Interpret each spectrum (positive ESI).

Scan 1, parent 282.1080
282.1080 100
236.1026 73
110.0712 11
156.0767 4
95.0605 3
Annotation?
C12H16N3O5+ fits the precursor and fragments; [M+H]+ of C12H15N3O5. Structure not assigned. It comes off at 143 s.
Fragment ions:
  m/z 95.0605 C5H7N2+
  m/z 110.0712 C5H8N3+
  m/z 156.0767 C6H10N3O2+
  m/z 236.1026 C11H14N3O3+ (CH2O2 lost)
  m/z 282.1080 precursor

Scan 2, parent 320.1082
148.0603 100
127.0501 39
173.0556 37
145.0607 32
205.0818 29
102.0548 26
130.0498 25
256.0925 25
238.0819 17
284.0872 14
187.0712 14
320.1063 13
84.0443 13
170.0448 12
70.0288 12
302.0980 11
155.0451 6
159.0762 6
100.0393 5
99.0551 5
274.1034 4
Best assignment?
Likely formula C11H17N3O8 ([M+H]+, ion C11H18N3O8+). It comes off at 143 s.
Ranked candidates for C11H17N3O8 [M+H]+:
  Asp-Gly-Glu, NC(CC(=O)O)C(=O)NCC(=O)NC(CCC(=O)O)C(=O)O: 26%
  NC(CC(=O)NCC(=O)NC(CCC(=O)O)C(=O)O)C(=O)O (in silico): 4%
  none of these: 70%
Fragment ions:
  m/z 70.0288 C3H4NO+
  m/z 84.0443 C4H6NO+
  m/z 99.0551 C4H7N2O+
  m/z 100.0393 C4H6NO2+
  m/z 102.0548 C4H8NO2+
  m/z 127.0501 C5H7N2O2+
  m/z 130.0498 C5H8NO3+
  m/z 145.0607 C5H9N2O3+
  m/z 148.0603 C5H10NO4+
  m/z 155.0451 C6H7N2O3+
  m/z 159.0762 C6H11N2O3+
  m/z 170.0448 C7H8NO4+
  m/z 173.0556 C6H9N2O4+
  m/z 187.0712 C7H11N2O4+
  m/z 205.0818 C7H13N2O5+
  m/z 238.0819 C10H12N3O4+ (CH6O4 lost)
  m/z 256.0925 C10H14N3O5+ (CH2O2 + H2O lost)
  m/z 274.1034 C10H16N3O6+ (CH2O2 lost)
  m/z 284.0872 C11H14N3O6+ (2 H2O lost)
  m/z 302.0980 C11H16N3O7+ (H2O lost)
  m/z 320.1063 precursor

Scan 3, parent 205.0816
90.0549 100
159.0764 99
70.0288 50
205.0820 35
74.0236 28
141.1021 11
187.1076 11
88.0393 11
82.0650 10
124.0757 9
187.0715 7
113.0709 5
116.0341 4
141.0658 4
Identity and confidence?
Ion formula C7H13N2O5+; adduct and structure open. May be an in-source fragment of scan 2. It comes off at 142 s.
Fragment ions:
  m/z 70.0288 C3H4NO+
  m/z 74.0236 C2H4NO2+
  m/z 82.0650 C5H8N+
  m/z 88.0393 C3H6NO2+
  m/z 90.0549 C3H8NO2+
  m/z 113.0709 C5H9N2O+ (C2H4O4 lost)
  m/z 116.0341 C4H6NO3+ (C3H7NO2 lost)
  m/z 141.0658 C6H9N2O2+ (CH2O2 + H2O lost)
  m/z 159.0764 C6H11N2O3+ (CH2O2 lost)
  m/z 187.0715 C7H11N2O4+ (H2O lost)
  m/z 205.0820 precursor

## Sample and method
Organism or sample type: Homo sapiens
Treatment: smokers
Material: urine
Method: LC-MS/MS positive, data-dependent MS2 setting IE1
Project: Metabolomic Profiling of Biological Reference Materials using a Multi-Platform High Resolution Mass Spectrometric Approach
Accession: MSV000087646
